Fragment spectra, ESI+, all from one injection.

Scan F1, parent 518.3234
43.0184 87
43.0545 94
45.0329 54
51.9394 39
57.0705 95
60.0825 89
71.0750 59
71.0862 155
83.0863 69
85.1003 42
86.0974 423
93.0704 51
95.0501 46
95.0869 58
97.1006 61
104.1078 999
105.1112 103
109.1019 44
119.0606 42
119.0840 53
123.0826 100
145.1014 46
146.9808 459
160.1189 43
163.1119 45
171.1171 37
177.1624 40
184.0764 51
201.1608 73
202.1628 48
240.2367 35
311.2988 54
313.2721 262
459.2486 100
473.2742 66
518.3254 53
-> Tentative: LPC 16:0 (C24H50NO7P, [M+Na]+). (lysophosphatidylcholine). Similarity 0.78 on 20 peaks. Retention 367 s.
Peak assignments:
- 518.3254: C24H50NNaO7P+ precursor
- 459.2486: C21H41NaO7P+
- 184.0764: C12H10NO+
- 109.1019: C8H13+
- 104.1078: C5H14NO+
- 97.1006: C7H13+
- 93.0704: C7H9+
- 86.0974: C5H12N+
- 83.0863: C6H11+
- 71.0862: C5H11+
- 57.0705: C4H9+

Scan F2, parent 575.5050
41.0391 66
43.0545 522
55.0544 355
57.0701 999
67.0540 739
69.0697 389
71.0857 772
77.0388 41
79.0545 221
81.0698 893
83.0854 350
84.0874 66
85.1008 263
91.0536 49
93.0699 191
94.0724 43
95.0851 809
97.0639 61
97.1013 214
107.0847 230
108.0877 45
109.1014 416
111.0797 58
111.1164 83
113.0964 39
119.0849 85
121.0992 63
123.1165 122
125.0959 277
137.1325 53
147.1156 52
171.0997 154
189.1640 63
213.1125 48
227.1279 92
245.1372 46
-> C37H67O4+; most likely C37H68O5 as [M+H-H2O]+. No structure assigned. Class: Glycerolipids. Retention 361 s.
Peak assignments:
- 227.1279: C12H19O4+
- 213.1125: C11H17O4+
- 189.1640: C14H21+
- 137.1325: C10H17+
- 125.0959: C8H13O+
- 123.1165: C9H15+
- 119.0849: C9H11+
- 111.1164: C8H15+
- 111.0797: C7H11O+
- 109.1014: C8H13+
- 97.1013: C7H13+
- 95.0851: C7H11+
- 93.0699: C7H9+
- 91.0536: C7H7+
- 85.1008: C6H13+
- 83.0854: C6H11+
- 81.0698: C6H9+
- 79.0545: C6H7+
- 77.0388: C6H5+
- 71.0857: C5H11+
- 69.0697: C5H9+
- 67.0540: C5H7+
- 57.0701: C4H9+
- 55.0544: C4H7+
- 43.0545: C3H7+
- 41.0391: C3H5+

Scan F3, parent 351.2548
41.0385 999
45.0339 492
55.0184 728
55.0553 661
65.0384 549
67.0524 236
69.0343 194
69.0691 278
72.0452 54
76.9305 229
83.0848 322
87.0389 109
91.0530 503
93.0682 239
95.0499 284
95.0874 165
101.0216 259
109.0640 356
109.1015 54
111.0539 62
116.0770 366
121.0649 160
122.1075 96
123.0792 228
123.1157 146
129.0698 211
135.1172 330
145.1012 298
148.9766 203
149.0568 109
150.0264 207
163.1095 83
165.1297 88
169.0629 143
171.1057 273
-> Composition C21H35O4+; not identified further. Retention 420 s.
Peak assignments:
- 145.1012: C11H13+
- 135.1172: C10H15+
- 129.0698: C10H9+
- 121.0649: C8H9O+
- 109.1015: C8H13+
- 95.0499: C6H7O+
- 83.0848: C6H11+
- 69.0691: C5H9+
- 69.0343: C4H5O+
- 65.0384: C5H5+
- 55.0553: C4H7+
- 55.0184: C3H3O+
- 45.0339: C2H5O+
- 41.0385: C3H5+

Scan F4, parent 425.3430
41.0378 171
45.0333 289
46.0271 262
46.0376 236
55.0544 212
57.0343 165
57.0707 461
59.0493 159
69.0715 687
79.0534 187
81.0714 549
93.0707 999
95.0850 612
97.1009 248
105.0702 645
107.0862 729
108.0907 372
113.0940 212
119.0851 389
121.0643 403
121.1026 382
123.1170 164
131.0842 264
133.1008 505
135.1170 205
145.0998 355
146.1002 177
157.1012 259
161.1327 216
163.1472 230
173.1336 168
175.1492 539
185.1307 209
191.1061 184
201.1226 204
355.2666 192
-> Composition C29H45O2+; not identified further. Retention 422 s.
Candidates, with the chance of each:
- 0.10 Lexacalcitol, C=C1C(=CC=C2CCCC3(C)C2CCC3C(C)OCCCC(O)(CC)CC)CC(O)CC1O as [M+H-2H2O]+
- 0.07 C=C1C(=CC=C2CCCC3(C)C2CCC3C(C)C=CC2(C(C)C)CC2)CC(O)CC1O as [M+H]+
- 0.83 not listed
Peak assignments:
- 191.1061: C12H15O2+
- 175.1492: C13H19+
- 173.1336: C13H17+
- 161.1327: C12H17+
- 157.1012: C12H13+
- 135.1170: C10H15+
- 133.1008: C10H13+
- 123.1170: C9H15+
- 121.0643: C8H9O+
- 119.0851: C9H11+
- 107.0862: C8H11+
- 105.0702: C8H9+
- 97.1009: C7H13+
- 95.0850: C7H11+
- 93.0707: C7H9+
- 79.0534: C6H7+
- 59.0493: C3H7O+
- 57.0707: C4H9+
- 57.0343: C3H5O+
- 55.0544: C4H7+
- 45.0333: C2H5O+
- 41.0378: C3H5+

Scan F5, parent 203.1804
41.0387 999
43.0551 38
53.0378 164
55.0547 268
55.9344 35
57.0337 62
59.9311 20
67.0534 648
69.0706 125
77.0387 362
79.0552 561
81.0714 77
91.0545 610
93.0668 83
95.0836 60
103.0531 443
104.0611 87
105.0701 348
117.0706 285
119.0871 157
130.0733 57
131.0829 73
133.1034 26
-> Composition C15H23+; not identified further. Retention 377 s.
Peak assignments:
- 117.0706: C9H9+
- 105.0701: C8H9+
- 91.0545: C7H7+
- 79.0552: C6H7+
- 77.0387: C6H5+
- 69.0706: C5H9+
- 67.0534: C5H7+
- 55.0547: C4H7+
- 53.0378: C4H5+
- 41.0387: C3H5+

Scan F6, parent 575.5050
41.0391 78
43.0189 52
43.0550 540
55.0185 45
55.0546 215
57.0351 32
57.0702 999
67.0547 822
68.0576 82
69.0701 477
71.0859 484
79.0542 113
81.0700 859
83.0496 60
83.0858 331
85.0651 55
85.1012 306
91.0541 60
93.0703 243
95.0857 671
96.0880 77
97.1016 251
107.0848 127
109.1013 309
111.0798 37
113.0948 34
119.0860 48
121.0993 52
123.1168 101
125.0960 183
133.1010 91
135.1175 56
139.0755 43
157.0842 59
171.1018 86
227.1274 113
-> C37H67O4+; most likely C37H68O5 as [M+H-H2O]+. No structure assigned. Class: Glycerolipids. Retention 397 s.
Peak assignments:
- 227.1274: C12H19O4+
- 171.1018: C9H15O3+
- 139.0755: C8H11O2+
- 135.1175: C10H15+
- 133.1010: C10H13+
- 125.0960: C8H13O+
- 123.1168: C9H15+
- 119.0860: C9H11+
- 109.1013: C8H13+
- 107.0848: C8H11+
- 97.1016: C7H13+
- 95.0857: C7H11+
- 93.0703: C7H9+
- 91.0541: C7H7+
- 85.1012: C6H13+
- 85.0651: C5H9O+
- 83.0858: C6H11+
- 83.0496: C5H7O+
- 81.0700: C6H9+
- 79.0542: C6H7+
- 71.0859: C5H11+
- 69.0701: C5H9+
- 67.0547: C5H7+
- 57.0702: C4H9+
- 55.0546: C4H7+
- 55.0185: C3H3O+
- 43.0550: C3H7+
- 43.0189: C2H3O+
- 41.0391: C3H5+

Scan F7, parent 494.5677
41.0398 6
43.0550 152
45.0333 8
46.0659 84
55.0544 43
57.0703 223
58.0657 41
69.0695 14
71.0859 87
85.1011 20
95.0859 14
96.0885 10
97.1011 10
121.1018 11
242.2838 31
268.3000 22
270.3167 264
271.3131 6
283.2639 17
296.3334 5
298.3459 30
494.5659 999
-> Composition C34H72N+; not identified further. Class: Organonitrogen compounds. Retention 479 s.
Candidates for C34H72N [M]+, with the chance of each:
- 0.35 Dihexadecyldimethylammonium, CCCCCCCCCCCCCCCC[N+](C)(C)CCCCCCCCCCCCCCCC
- 0.65 not listed
Peak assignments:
- 494.5659: C34H72N+ precursor
- 298.3459: C20H44N+
- 270.3167: C18H40N+
- 268.3000: C18H38N+
- 242.2838: C16H36N+
- 85.1011: C6H13+
- 71.0859: C5H11+
- 69.0695: C5H9+
- 58.0657: C3H8N+
- 57.0703: C4H9+
- 55.0544: C4H7+
- 46.0659: C2H8N+
- 43.0550: C3H7+

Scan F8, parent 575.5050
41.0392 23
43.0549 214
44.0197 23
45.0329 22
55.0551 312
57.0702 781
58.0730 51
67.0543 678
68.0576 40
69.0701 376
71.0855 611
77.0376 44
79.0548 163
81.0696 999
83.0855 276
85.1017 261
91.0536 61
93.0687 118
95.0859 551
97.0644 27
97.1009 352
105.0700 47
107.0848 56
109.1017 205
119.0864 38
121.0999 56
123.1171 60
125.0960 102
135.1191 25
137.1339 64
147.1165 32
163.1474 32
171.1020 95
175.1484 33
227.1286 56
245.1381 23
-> C37H67O4+; most likely C37H68O5 as [M+H-H2O]+. No structure assigned. Class: Glycerolipids. Retention 362 s.
Peak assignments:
- 227.1286: C12H19O4+
- 171.1020: C9H15O3+
- 125.0960: C8H13O+
- 123.1171: C9H15+
- 109.1017: C8H13+
- 107.0848: C8H11+
- 105.0700: C8H9+
- 97.1009: C7H13+
- 95.0859: C7H11+
- 91.0536: C7H7+
- 85.1017: C6H13+
- 83.0855: C6H11+
- 81.0696: C6H9+
- 79.0548: C6H7+
- 71.0855: C5H11+
- 69.0701: C5H9+
- 67.0543: C5H7+
- 57.0702: C4H9+
- 55.0551: C4H7+
- 43.0549: C3H7+

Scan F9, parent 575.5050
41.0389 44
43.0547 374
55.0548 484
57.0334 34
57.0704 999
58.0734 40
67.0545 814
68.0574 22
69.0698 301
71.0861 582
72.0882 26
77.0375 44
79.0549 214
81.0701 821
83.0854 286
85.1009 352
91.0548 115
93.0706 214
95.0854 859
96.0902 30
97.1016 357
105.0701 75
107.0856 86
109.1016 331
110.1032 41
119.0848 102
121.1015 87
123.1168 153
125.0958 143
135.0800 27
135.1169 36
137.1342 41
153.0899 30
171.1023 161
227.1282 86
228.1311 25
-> C37H67O4+; most likely C37H68O5 as [M+H-H2O]+. No structure assigned. Class: Glycerolipids. Retention 385 s.
Peak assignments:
- 227.1282: C12H19O4+
- 171.1023: C9H15O3+
- 125.0958: C8H13O+
- 123.1168: C9H15+
- 121.1015: C9H13+
- 119.0848: C9H11+
- 109.1016: C8H13+
- 107.0856: C8H11+
- 105.0701: C8H9+
- 97.1016: C7H13+
- 95.0854: C7H11+
- 93.0706: C7H9+
- 91.0548: C7H7+
- 85.1009: C6H13+
- 83.0854: C6H11+
- 81.0701: C6H9+
- 79.0549: C6H7+
- 71.0861: C5H11+
- 69.0698: C5H9+
- 67.0545: C5H7+
- 57.0704: C4H9+
- 55.0548: C4H7+
- 43.0547: C3H7+
- 41.0389: C3H5+

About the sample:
Preparation in this study: Apple peel and flesh extracted together with methanol; reverse-phase C18 LC, Agilent 6545 Q-TOF, positive ESI, iterative data-dependent MS/MS at 20 and 40 eV collision energy.
Sample: method: positive ESI, C18, iterative data-dependent MS/MS, collision energy 40 eV; run type: pooled QC
Study: Apple Fruit Methanolic Extraction of Metabolites - Data Dependent LC-MSMS
MassIVE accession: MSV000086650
